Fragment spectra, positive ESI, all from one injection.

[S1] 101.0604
++++ (over 70%) at m/z 55.055 [C4H7+ (CH2O2 lost)].
++ (10 to 30%) at m/z 59.050 [C3H7O+ (C2H2O lost)], 83.050 [C5H7O+ (H2O lost)], 101.060 [C5H9O2+ (precursor)].
+ (up to 10%) at m/z 53.039, 55.019, 56.050, 56.966, 57.034, 58.066, 74.061, 85.029.
ID: C5H9O2+; most likely C5H8O2 as [M+H]+. No structure assigned. RT 0.1 min.
Possible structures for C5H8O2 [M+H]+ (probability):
- 5-valerolactone, O=C1CCCCO1, p=24%
- pent-2-enoic acid, CCC=CC(=O)O, p=9%
- 4-ethyloxetan-2-one, CCC1CC(=O)O1, p=5%
- none of these, p=62%

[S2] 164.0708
++++ (over 70%) at m/z 136.076 [C8H10NO+ (CO lost)].
+++ (30 to 70%) at m/z 55.935, 164.071 [C9H10NO2+ (precursor)].
++ (10 to 30%) at m/z 90.948.
+ (up to 10%) at m/z 72.938, 91.055 [C7H7+ (C2H3NO2 lost)], 105.935, 108.959, 116.952, 118.943, 118.968, 119.086, 123.946, 136.953.
ID: Composition C9H10NO2+; not identified further. RT 0.1 min.

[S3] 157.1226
++++ (over 70%) at m/z 55.055 [C4H7+], 69.071 [C5H9+ (C4H8O2 lost)], 125.003.
+++ (30 to 70%) at m/z 81.071 [C6H9+ (C3H8O2 lost)], 83.050 [C5H7O+ (C4H10O lost)], 93.071 [C7H9+ (C2H8O2 lost)], 95.086 [C7H11+ (C2H6O2 lost)], 97.008, 97.066 [C6H9O+ (C3H8O lost)], 106.992.
++ (10 to 30%) at m/z 79.055 [C6H7+ (C3H10O2 lost)], 97.102 [C7H13+ (C2H4O2 lost)], 111.081 [C7H11O+ (C2H6O lost)], 139.075.
ID: C9H17O2+; most likely C9H16O2 as [M+H]+. No structure assigned. RT 0.2 min.

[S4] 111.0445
++++ (over 70%) at m/z 55.055 [C4H7+ (C2O2 lost)], 111.045 [C6H7O2+ (precursor)].
+++ (30 to 70%) at m/z 83.050 [C5H7O+ (CO lost)].
++ (10 to 30%) at m/z 55.019 [C3H3O+ (C3H4O lost)], 65.039 [C5H5+ (CH2O2 lost)], 67.055 [C5H7+ (CO2 lost)], 69.071, 83.061, 93.070.
+ (up to 10%) at m/z 53.039 [C4H5+ (C2H2O2 lost)], 56.050, 56.966, 69.034 [C4H5O+ (C2H2O lost)], 84.082.
ID: Composition C6H7O2+; not identified further. RT 0.2 min.

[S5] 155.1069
++++ (over 70%) at m/z 67.055 [C5H7+ (C4H8O2 lost)].
+++ (30 to 70%) at m/z 81.071 [C6H9+ (C3H6O2 lost)], 90.948, 95.086 [C7H11+ (C2H4O2 lost)], 109.102 [C8H13+ (CH2O2 lost)].
++ (10 to 30%) at m/z 55.055 [C4H7+], 57.034 [C3H5O+ (C6H10O lost)], 57.071 [C4H9+ (C5H6O2 lost)], 71.050 [C4H7O+ (C5H8O lost)], 72.938, 95.050 [C6H7O+ (C3H8O lost)], 109.065 [C7H9O+ (C2H6O lost)], 113.964, 137.060.
ID: C9H15O2+; most likely C9H14O2 as [M+H]+. No structure assigned. RT 0.2 min.

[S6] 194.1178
++++ (over 70%) at m/z 135.044 [C8H7O2+ (C3H9N lost)], 194.117 [C11H16NO2+ (precursor)].
+++ (30 to 70%) at m/z 58.066 [C3H8N+], 170.974.
++ (10 to 30%) at m/z 82.934, 108.962, 109.959, 141.971.
+ (up to 10%) at m/z 89.060, 107.050 [C7H7O+ (C4H9NO lost)], 152.952, 153.950, 156.958, 171.959.
ID: Composition C11H16NO2+; not identified further. RT 0.5 min.
Possible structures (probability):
- 4-[2-(methylamino)propyl]benzoic acid, CNC(C)Cc1ccc(C(=O)O)cc1 as [M+H]+, p=6%
- 3,4-Methylenedioxy-N-methylamphetamine (MDMA), CNC(C)Cc1ccc2c(c1)OCO2 as [M+H]+, p=6%
- (4-carboxyphenyl)methyl-trimethylazanium, C[N+](C)(C)Cc1ccc(C(=O)O)cc1 as [M]+, p=5%
- none of these, p=83%

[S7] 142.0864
++++ (over 70%) at m/z 142.086 [C7H12NO2+ (precursor)].
+++ (30 to 70%) at m/z 68.050 [C4H6N+ (C3H6O2 lost)], 96.081 [C6H10N+ (CH2O2 lost)].
++ (10 to 30%) at m/z 56.943, 72.938, 113.964.
+ (up to 10%) at m/z 55.055 [C4H7+ (C3H5NO2 lost)], 68.901, 69.034 [C4H5O+ (C3H7NO lost)], 70.066 [C4H8N+ (C3H4O2 lost)], 90.948, 97.065 [C6H9O+ (CH3NO lost)], 114.055 [C5H8NO2+ (C2H4 lost)], 131.975.
ID: Composition C7H12NO2+; not identified further. Likely class: Carboxylic acids and derivatives. RT 1.3 min.

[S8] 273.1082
++++ (over 70%) at m/z 141.066 [C6H9N2O2+].
+++ (30 to 70%) at m/z 123.056 [C6H7N2O+].
++ (10 to 30%) at m/z 273.108 [C11H17N2O6+ (precursor)].
+ (up to 10%) at m/z 57.034, 73.029, 81.046 [C4H5N2+], 95.061 [C5H7N2+], 245.037, 255.020.
ID: C11H17N2O6+; most likely C11H16N2O6 as [M+H]+. No structure assigned. RT 1.4 min.
Possible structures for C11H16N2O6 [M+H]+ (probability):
- O=C(O)CCc1cn(C2OC(CO)C(O)C2O)cn1 (in silico), p=18%
- none of these, p=82%

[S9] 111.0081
++++ (over 70%) at m/z 68.998 [C3HO2+ (C2H2O lost)].
++ (10 to 30%) at m/z 55.019 [C3H3O+ (C2O2 lost)], 55.055, 83.050.
+ (up to 10%) at m/z 65.039, 67.055, 69.034, 83.061, 93.071, 111.008 [C5H3O3+ (precursor)].
ID: Composition C5H3O3+; not identified further. May be an in-source fragment. RT 1.4 min.

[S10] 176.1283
++++ (over 70%) at m/z 102.055 [C4H8NO2+ (C4H10O lost)], 176.128 [C8H18NO3+ (precursor)].
+++ (30 to 70%) at m/z 55.055 [C4H7+], 56.050 [C3H6N+], 58.066 [C3H8N+], 101.060 [C5H9O2+ (C3H9NO lost)], 125.003, 140.107 [C8H14NO+ (2 H2O lost)].
++ (10 to 30%) at m/z 70.066 [C4H8N+], 76.076 [C3H10NO+], 97.008, 106.992, 112.113 [C7H14N+ (CH2O2 + H2O lost)], 140.006.
ID: C8H18NO3+; most likely C8H17NO3 as [M+H]+. No structure assigned. RT 1.5 min.

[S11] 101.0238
++++ (over 70%) at m/z 55.019 [C3H3O+ (CH2O2 lost)], 73.029 [C3H5O2+ (CO lost)].
+++ (30 to 70%) at m/z 55.055.
++ (10 to 30%) at m/z 101.024 [C4H5O3+ (precursor)].
+ (up to 10%) at m/z 56.050, 59.050, 83.050, 85.029, 91.040.
ID: Composition C4H5O3+; not identified further. RT 1.8 min.
Possible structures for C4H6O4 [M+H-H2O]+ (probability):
- Succinic acid, O=C(O)CCC(=O)O, p=30%
- Methylmalonic acid, CC(C(=O)O)C(=O)O, p=6%
- none of these, p=64%

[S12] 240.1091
++++ (over 70%) at m/z 165.065 [C6H7N5O+•], 196.083 [C7H10N5O2+ (C2H4O lost)], 240.109 [C9H14N5O3+ (precursor)].
+++ (30 to 70%) at m/z 168.088 [C6H10N5O+ (C3H4O2 lost)], 222.099 [C9H12N5O2+ (H2O lost)].
++ (10 to 30%) at m/z 154.072 [C5H8N5O+ (C4H6O2 lost)], 166.073 [C6H8N5O+ (C3H6O2 lost)], 170.977, 178.072 [C7H8N5O+ (C2H6O2 lost)], 179.081, 180.088 [C7H10N5O+ (C2H4O2 lost)], 195.076.
+ (up to 10%) at m/z 55.019, 198.972.
ID: Level 2: Dihydrobiopterin | C9H13N5O3 | [M+H]+ | N=c1nc(O)c2c([nH]1)NCC(C(O)C(C)O)=N2. RT 1.9 min.

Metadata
Organism or sample type: Mus musculus domesticus
Acquired on: Q Exactive
Material: serum
Project: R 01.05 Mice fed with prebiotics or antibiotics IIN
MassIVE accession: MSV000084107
